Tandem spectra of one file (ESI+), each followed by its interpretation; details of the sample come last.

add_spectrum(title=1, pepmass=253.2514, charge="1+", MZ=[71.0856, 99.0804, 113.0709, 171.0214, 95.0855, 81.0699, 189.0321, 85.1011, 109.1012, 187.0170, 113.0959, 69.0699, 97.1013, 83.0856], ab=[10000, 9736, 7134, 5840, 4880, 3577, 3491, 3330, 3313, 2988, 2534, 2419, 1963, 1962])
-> Composition C17H33O+; not identified further. tR 7.8 min.

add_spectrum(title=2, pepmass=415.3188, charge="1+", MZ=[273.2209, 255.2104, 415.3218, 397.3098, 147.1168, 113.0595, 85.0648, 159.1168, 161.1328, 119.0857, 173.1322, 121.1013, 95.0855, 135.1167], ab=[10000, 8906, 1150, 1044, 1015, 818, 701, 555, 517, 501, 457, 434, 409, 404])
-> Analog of Tigogenin (CC1CCC2(OC1)OC1CC3C4CCC5CC(O)CCC5(C)C4CCC3(C)C1C2C); mass difference -2.0157, -H2. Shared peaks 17, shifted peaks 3. Formula C27H42O3, [M+H]+. Treat the relationship as a lead only. tR 7.4 min.

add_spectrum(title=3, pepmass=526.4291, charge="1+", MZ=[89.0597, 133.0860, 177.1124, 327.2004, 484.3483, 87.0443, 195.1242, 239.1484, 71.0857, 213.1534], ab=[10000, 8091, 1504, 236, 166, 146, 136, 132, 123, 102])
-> Likely formula C27H56O8 ([M+NH4]+, ion C27H60NO8+). Class: Organooxygen compounds. tR 8.4 min.
Structure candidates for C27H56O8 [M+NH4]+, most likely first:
  0.19 CCCCCCCCCCCCCOCCOCCOCCOCCOCCOCCOCCO
  0.10 CCCCCCCCCCCC(C)OCCOCCOCCOCCOCCOCCOCCO (in silico)
  0.71 not listed

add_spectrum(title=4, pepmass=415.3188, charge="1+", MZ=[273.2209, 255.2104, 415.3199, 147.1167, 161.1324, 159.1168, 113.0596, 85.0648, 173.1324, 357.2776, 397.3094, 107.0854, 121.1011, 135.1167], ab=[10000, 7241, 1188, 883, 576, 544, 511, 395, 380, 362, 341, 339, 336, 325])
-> Composition C27H43O3+; not identified further. tR 8.0 min.

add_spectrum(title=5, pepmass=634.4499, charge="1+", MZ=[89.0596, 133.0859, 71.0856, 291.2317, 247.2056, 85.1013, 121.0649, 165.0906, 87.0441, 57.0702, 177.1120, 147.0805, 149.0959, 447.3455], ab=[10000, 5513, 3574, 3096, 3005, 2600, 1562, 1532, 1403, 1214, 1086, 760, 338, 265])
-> [M+NH4]+ of Nonoxynol-9 (C33H60O10); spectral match. CCCCCCCCCc1ccc(OCCOCCOCCOCCOCCOCCOCCOCCOCCO)cc1 Isomers are not excluded. (Benzenoids > Phenol ethers). tR 7.8 min.

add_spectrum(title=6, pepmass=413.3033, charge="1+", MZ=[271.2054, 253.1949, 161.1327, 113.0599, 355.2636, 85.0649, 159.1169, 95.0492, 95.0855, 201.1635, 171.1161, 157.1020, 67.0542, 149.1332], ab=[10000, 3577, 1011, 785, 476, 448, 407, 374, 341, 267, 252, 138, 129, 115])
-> Composition C27H41O3+; not identified further. tR 8.3 min.

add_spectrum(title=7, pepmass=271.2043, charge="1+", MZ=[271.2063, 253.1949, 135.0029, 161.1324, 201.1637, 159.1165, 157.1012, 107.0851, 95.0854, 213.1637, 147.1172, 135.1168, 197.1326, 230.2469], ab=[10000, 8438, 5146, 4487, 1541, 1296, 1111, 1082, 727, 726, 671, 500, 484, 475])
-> Composition C19H27O+; not identified further. Class: Steroids and steroid derivatives. May be an in-source fragment of scan 6. tR 8.3 min.

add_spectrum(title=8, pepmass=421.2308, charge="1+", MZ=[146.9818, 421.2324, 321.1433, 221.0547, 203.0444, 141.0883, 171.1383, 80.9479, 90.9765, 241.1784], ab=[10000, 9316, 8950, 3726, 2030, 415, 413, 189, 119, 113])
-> Likely formula C18H39O7P ([M+Na]+, ion C18H39NaO7P+). Class: Organic phosphoric acids and derivatives. tR 7.4 min.
Structure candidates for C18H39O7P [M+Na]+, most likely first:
  0.17 Tri(butoxyethyl)phosphate, CCCCOCCOP(=O)(OCCOCCCC)OCCOCCCC
  0.83 not listed

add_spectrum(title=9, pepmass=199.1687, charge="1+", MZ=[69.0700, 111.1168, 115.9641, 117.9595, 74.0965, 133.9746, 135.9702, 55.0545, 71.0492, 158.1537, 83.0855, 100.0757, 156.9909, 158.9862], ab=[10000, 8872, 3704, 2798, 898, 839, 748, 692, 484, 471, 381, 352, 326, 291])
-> Composition C12H23O2+; not identified further. tR 8.1 min.

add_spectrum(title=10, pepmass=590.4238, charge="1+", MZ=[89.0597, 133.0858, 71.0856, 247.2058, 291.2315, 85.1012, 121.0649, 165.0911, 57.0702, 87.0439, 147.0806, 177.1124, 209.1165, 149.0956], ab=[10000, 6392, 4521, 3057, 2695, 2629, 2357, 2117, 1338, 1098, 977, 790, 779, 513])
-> Level 3: related to the [M+NH4]+ ion of Nonoxynol-9, CCCCCCCCCc1ccc(OCCOCCOCCOCCOCCOCCOCCOCCOCCO)cc1, with -C2H4O (-44.0262 Da). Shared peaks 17, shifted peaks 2. That gives C31H56O9 ([M+NH4]+). The scaffold is a hypothesis. tR 7.8 min.

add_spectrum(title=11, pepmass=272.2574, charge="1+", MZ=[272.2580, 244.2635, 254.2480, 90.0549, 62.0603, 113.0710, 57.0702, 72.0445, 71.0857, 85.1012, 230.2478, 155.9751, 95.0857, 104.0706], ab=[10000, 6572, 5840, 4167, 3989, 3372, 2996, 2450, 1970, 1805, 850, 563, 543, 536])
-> [M+H]+ of NAE 14:0, C16H33NO2 (rule-based lipid annotation). tR 7.4 min.

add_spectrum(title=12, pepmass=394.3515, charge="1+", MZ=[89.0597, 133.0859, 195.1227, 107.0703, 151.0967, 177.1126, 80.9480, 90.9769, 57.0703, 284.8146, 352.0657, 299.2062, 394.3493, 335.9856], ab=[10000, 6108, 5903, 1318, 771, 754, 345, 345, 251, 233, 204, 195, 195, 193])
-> Likely formula C21H44O5 ([M+NH4]+, ion C21H48NO5+). Class: Organooxygen compounds. tR 8.4 min.
Structure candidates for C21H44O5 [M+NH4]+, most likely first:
  0.13 2-[2-[2-(2-tridecoxyethoxy)ethoxy]ethoxy]ethanol, CCCCCCCCCCCCCOCCOCCOCCOCCO
  0.06 2-[2-[2-(2-tridecan-7-yloxyethoxy)ethoxy]ethoxy]ethanol, CCCCCCC(CCCCCC)OCCOCCOCCOCCO
  0.04 CCCCCCCCCCCC(C)OCCOCCOCCOCCO (in silico)
  0.77 not listed

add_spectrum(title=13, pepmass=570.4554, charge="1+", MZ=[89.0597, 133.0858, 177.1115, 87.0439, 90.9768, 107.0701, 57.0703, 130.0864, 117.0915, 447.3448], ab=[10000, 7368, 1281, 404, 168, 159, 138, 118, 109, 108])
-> Likely formula C29H60O9 ([M+NH4]+, ion C29H64NO9+). Class: Organooxygen compounds. tR 8.3 min.
Structure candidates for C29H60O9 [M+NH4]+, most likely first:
  0.26 CCCCCCCCCCCC(C)OCCOCCOCCOCCOCCOCCOCCOCCO
  0.14 CCCCCCCCCCCCCOCCOCCOCCOCCOCCOCCOCCOCCO
  0.04 CCCCCCCCCCC(CC)OCCOCCOCCOCCOCCOCCOCCOCCO (in silico)
  0.03 CCCCCCC(CCCCCC)OCCOCCOCCOCCOCCOCCOCCOCCO (in silico)
  0.53 not listed

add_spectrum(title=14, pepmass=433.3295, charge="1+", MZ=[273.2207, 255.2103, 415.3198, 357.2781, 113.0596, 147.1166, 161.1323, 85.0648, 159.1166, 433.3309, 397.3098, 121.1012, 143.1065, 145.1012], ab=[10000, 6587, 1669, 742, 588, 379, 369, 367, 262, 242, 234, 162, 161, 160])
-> Composition C27H45O4+; not identified further. tR 7.7 min.

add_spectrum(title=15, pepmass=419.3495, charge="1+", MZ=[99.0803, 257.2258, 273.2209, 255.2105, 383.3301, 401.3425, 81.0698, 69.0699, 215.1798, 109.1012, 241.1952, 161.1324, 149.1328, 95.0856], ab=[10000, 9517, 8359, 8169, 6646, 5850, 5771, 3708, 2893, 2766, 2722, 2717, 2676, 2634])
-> Likely formula C27H46O3 ([M+H]+, ion C27H47O3+). Class: Steroids and steroid derivatives. tR 7.7 min.

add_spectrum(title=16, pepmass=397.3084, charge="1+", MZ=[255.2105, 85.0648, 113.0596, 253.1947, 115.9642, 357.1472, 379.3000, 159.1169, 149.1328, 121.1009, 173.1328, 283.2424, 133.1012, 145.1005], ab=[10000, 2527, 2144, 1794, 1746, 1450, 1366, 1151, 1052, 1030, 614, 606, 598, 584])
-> Composition C27H41O2+; not identified further. tR 7.7 min.

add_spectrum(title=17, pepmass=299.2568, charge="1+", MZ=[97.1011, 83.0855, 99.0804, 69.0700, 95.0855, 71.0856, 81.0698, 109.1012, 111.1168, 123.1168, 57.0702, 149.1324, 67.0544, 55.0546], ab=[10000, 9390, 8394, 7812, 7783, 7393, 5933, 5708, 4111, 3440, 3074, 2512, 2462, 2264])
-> Composition C18H35O3+; not identified further. tR 7.8 min.

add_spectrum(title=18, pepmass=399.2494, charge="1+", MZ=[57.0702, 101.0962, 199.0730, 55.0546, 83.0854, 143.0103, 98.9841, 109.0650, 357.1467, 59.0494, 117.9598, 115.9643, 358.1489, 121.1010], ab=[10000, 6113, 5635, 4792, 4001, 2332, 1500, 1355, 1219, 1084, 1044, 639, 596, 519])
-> [M+H]+, C18H39O7P, CCCCOCCOP(=O)(OCCOCCCC)OCCOCCCC, Tri(butoxyethyl)phosphate [level 2]. (Organic phosphoric acids and derivatives). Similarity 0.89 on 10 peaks. tR 7.4 min.

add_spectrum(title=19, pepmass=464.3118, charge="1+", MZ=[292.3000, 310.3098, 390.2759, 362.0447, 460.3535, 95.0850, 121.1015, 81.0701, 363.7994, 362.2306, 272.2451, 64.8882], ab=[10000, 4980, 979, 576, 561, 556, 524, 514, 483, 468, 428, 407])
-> Lipid LPE O-18:2 (C23H46NO6P, [M+H]+); chains and positions are not fixed. tR 7.4 min.

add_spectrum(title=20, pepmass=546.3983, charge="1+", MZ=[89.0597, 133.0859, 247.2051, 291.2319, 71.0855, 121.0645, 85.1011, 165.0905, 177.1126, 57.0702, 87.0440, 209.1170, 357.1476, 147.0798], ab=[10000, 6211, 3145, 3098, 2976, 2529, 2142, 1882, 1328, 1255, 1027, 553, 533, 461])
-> Likely formula C29H52O8 ([M+NH4]+, ion C29H56NO8+). Class: Phenol ethers. tR 7.8 min.
Structure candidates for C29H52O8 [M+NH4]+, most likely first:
  0.49 CCCCCCCCCc1ccc(OCCOCCOCCOCCOCCOCCOCCO)cc1
  0.06 CCCCCCC(C)(C)c1ccc(OCCOCCOCCOCCOCCOCCOCCO)cc1
  0.05 CCC(C)CCC(CC)c1ccc(OCCOCCOCCOCCOCCOCCOCCO)cc1
  0.03 CC(C)CCCCCCc1ccc(OCCOCCOCCOCCOCCOCCOCCO)cc1
  0.37 not listed

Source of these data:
Species: Ceratotherium simum
Acquired on: Q Exactive
Preparation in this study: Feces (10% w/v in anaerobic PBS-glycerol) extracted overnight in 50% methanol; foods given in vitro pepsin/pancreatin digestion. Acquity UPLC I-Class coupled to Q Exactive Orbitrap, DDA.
Method: LC-MS/MS, Q Exactive, DDA
Extract: 50% methanol
Material: feces
Study: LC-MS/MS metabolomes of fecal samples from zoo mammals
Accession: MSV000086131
